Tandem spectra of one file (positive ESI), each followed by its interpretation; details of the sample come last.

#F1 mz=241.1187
++++ (> 70 %): 241.118 [C11H17N2O4+ precursor]
++ (10–30 %): 135.092 [C8H11N2+], 168.090 [C8H12N2O2+•], 169.097 [C8H13N2O2+ (C3H4O2 lost)], 205.098 [C11H13N2O2+ (2 H2O lost)], 223.108 [C11H15N2O3+ (H2O lost)]
+ (≤ 10 %): 70.066 [C4H8N+], 72.081 [C4H10N+], 82.065 [C5H8N+], 84.045 [C4H6NO+], 84.081 [C5H10N+], 87.044 [C4H7O2+], 123.092 [C7H11N2+], 144.102 [C7H14NO2+ (C4H3NO2 lost)], 149.108 [C9H13N2+ (C2H4O4 lost)], 151.087 [C8H11N2O+ (C3H6O3 lost)], 163.087 [C9H11N2O+ (C2H6O3 lost)], 164.094, 165.103 [C9H13N2O+ (C2H4O3 lost)], 167.082 [C8H11N2O2+ (C3H6O2 lost)], 177.102 [C10H13N2O+ (CH2O2 + H2O lost)], 181.097 [C9H13N2O2+ (C2H4O2 lost)], 192.089, 193.098 [C10H13N2O2+ (CH4O2 lost)], 195.000, 195.093, 195.113 [C10H15N2O2+ (CH2O2 lost)], 195.149, 197.108, 213.010, 223.071, 223.087
Result: Likely formula C11H16N2O4 ([M+H]+, ion C11H17N2O4+). Eluted at 8.1 min.
Structure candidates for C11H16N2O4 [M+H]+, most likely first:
- O=C(O)CCCC1=NCC(CCC(=O)O)=NC1 (in silico), p=10%
- 3-[3,6-bis(2-hydroxyethyl)pyrazin-2-yl]propanoic acid, O=C(O)CCc1nc(CCO)cnc1CCO, p=8%
- O=c1c(CCC(O)O)nc(O)c2n1CCCC2, p=5%
- not listed, p=77%

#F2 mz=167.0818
++++ (> 70 %): 167.082 [C8H11N2O2+ precursor]
+++ (30–70 %): 121.076 [C7H9N2+ (CH2O2 lost)], 149.071 [C8H9N2O+ (H2O lost)]
++ (10–30 %): 122.084 [C7H10N2+•]
+ (≤ 10 %): 108.068, 123.092 [C7H11N2+ (CO2 lost)]
Result: Likely formula C8H10N2O2 ([M+H]+, ion C8H11N2O2+). Eluted at 8.1 min.

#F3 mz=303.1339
++++ (> 70 %): 303.134 [C16H19N2O4+ precursor]
+++ (30–70 %): 103.054 [C8H7+]
++ (10–30 %): 84.081 [C5H10N+], 107.049 [C7H7O+], 111.055 [C5H7N2O+], 131.049 [C9H7O+], 155.082 [C7H11N2O2+], 259.108 [C14H15N2O3+ (C2H4O lost)], 285.097
+ (≤ 10 %): 70.066 [C4H8N+], 72.081 [C4H10N+], 79.055 [C6H7+], 84.045 [C4H6NO+], 86.097 [C5H12N+], 95.061 [C5H7N2+], 105.070 [C8H9+], 112.076 [C6H10NO+], 121.065 [C8H9O+], 137.071 [C7H9N2O+], 144.102 [C7H14NO2+], 149.060 [C9H9O2+], 159.092 [C10H11N2+], 183.114 [C9H15N2O2+], 202.107, 214.097, 260.103
Result: Likely formula C16H18N2O4 ([M+H]+, ion C16H19N2O4+). Eluted at 8.1 min.
Structure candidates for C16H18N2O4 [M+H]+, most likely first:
- CC(C)c1cc(C(=O)NC(CC(=O)O)c2ccccc2)no1, p=21%
- CC(C)c1cc(C(=O)NCC(C(=O)O)c2ccccc2)no1, p=4%
- not listed, p=75%

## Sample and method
Organism or sample type: Penicillium
MS platform: Q Exactive
Run details: method: Scherzo column, positive ESI, Q Exactive; extract: methanol-water (1:1); time: 24 h; material: fungal Mycelia
Project: Tomato Endophyte Positive Mode
MassIVE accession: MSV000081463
